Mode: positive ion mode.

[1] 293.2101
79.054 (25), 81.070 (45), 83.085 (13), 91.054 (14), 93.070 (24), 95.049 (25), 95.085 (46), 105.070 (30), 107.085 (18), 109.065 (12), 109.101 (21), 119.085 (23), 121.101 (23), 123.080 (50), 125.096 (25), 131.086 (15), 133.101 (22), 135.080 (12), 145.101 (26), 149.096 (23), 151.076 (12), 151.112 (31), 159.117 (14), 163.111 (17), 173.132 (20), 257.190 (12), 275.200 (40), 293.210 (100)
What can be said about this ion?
Ion formula C18H29O3+; adduct and structure open. Confidence 1.00. Retention time: 6.0 min.
Assigned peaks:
  293.210 precursor
  275.200 C18H27O2+ (loss of H2O)
  257.190 C18H25O+ (loss of 2 H2O)
  173.132 C13H17+
  163.111 C11H15O+
  159.117 C12H15+
  151.112 C10H15O+
  151.076 C9H11O2+
  149.096 C10H13O+
  145.101 C11H13+
  135.080 C9H11O+
  133.101 C10H13+
  131.086 C10H11+
  125.096 C8H13O+
  123.080 C8H11O+
  121.101 C9H13+
  119.085 C9H11+
  109.101 C8H13+
  109.065 C7H9O+
  107.085 C8H11+
  105.070 C8H9+
  95.085 C7H11+
  95.049 C6H7O+
  93.070 C7H9+
  91.054 C7H7+
  83.085 C6H11+
  81.070 C6H9+
  79.054 C6H7+

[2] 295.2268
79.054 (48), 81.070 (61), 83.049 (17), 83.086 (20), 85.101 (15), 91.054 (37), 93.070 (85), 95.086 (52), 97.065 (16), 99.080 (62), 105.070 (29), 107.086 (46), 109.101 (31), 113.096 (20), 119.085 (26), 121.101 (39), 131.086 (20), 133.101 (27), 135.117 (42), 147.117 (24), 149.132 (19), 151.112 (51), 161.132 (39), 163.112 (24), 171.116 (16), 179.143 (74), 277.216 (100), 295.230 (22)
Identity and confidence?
C18H31O3+; most likely C18H30O3 as [M+H]+. No structure assigned. Confidence 0.93. Retention time: 6.1 min.
Assigned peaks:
  295.230 precursor
  277.216 C18H29O2+ (loss of H2O)
  179.143 C12H19O+
  163.112 C11H15O+
  161.132 C12H17+
  151.112 C10H15O+
  149.132 C11H17+
  147.117 C11H15+
  135.117 C10H15+
  133.101 C10H13+
  131.086 C10H11+
  121.101 C9H13+
  119.085 C9H11+
  113.096 C7H13O+
  109.101 C8H13+
  107.086 C8H11+
  105.070 C8H9+
  99.080 C6H11O+
  97.065 C6H9O+
  95.086 C7H11+
  93.070 C7H9+
  91.054 C7H7+
  85.101 C6H13+
  83.086 C6H11+
  83.049 C5H7O+
  81.070 C6H9+
  79.054 C6H7+

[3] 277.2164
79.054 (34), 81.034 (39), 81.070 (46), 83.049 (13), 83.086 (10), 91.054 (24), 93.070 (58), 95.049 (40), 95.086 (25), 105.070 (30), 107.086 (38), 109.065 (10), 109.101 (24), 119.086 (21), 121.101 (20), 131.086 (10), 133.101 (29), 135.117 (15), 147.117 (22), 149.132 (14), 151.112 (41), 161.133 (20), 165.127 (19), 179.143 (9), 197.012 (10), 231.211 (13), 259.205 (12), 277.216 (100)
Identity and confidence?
Ion formula C18H29O2+; adduct and structure open. Confidence 1.00. Retention time: 6.1 min.
Assigned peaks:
  277.216 precursor
  259.205 C18H27O+ (loss of H2O)
  231.211 C17H27+ (loss of CH2O2)
  179.143 C12H19O+ (loss of C6H10O)
  165.127 C11H17O+
  161.133 C12H17+
  151.112 C10H15O+
  149.132 C11H17+
  147.117 C11H15+
  135.117 C10H15+
  133.101 C10H13+
  131.086 C10H11+
  121.101 C9H13+
  119.086 C9H11+
  109.101 C8H13+
  109.065 C7H9O+
  107.086 C8H11+
  105.070 C8H9+
  95.086 C7H11+
  95.049 C6H7O+
  93.070 C7H9+
  91.054 C7H7+
  83.086 C6H11+
  83.049 C5H7O+
  81.070 C6H9+
  81.034 C5H5O+
  79.054 C6H7+

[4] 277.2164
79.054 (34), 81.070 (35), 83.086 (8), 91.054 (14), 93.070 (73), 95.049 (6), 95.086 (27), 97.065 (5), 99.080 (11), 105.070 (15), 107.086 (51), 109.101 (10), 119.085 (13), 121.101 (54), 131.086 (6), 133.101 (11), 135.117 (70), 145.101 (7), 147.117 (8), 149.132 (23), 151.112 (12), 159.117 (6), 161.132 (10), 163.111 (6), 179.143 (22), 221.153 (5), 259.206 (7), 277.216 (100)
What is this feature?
Ion formula C18H29O2+; adduct and structure open. Confidence 1.00. Retention time: 6.0 min.
Assigned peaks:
  277.216 precursor
  259.206 C18H27O+ (loss of H2O)
  221.153 C14H21O2+ (loss of C4H8)
  179.143 C12H19O+ (loss of C6H10O)
  163.111 C11H15O+
  161.132 C12H17+
  159.117 C12H15+
  151.112 C10H15O+
  149.132 C11H17+
  147.117 C11H15+
  145.101 C11H13+
  135.117 C10H15+
  133.101 C10H13+
  131.086 C10H11+
  121.101 C9H13+
  119.085 C9H11+
  109.101 C8H13+
  107.086 C8H11+
  105.070 C8H9+
  99.080 C6H11O+
  97.065 C6H9O+
  95.086 C7H11+
  95.049 C6H7O+
  93.070 C7H9+
  91.054 C7H7+
  83.086 C6H11+
  81.070 C6H9+
  79.054 C6H7+

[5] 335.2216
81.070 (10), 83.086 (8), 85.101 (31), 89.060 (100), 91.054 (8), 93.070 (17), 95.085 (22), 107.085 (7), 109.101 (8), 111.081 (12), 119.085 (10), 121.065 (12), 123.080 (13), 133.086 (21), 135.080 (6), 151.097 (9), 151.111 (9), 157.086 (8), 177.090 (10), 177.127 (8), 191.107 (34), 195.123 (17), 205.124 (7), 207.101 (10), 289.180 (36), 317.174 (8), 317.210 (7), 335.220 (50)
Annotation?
Ion formula C20H31O4+; adduct and structure open. Confidence 0.99. Retention time: 5.9 min.
Assigned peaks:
  335.220 precursor
  317.210 C20H29O3+ (loss of H2O)
  289.180 C18H25O3+ (loss of C2H6O)
  207.101 C12H15O3+
  191.107 C12H15O2+
  177.127 C12H17O+
  177.090 C11H13O2+
  157.086 C8H13O3+
  151.111 C10H15O+
  151.097 C6H15O4+
  135.080 C9H11O+
  123.080 C8H11O+
  121.065 C8H9O+
  119.085 C9H11+
  111.081 C7H11O+
  109.101 C8H13+
  107.085 C8H11+
  95.085 C7H11+
  93.070 C7H9+
  91.054 C7H7+
  85.101 C6H13+
  83.086 C6H11+
  81.070 C6H9+

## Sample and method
Species named by the depositors: Homo sapiens
Instrument: Q Exactive
Preparation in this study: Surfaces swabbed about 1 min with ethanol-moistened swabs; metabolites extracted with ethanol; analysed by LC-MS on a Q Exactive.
Setting: house
Material: surface swab
Extract: ethanol
Data set: Homechem LCMS data
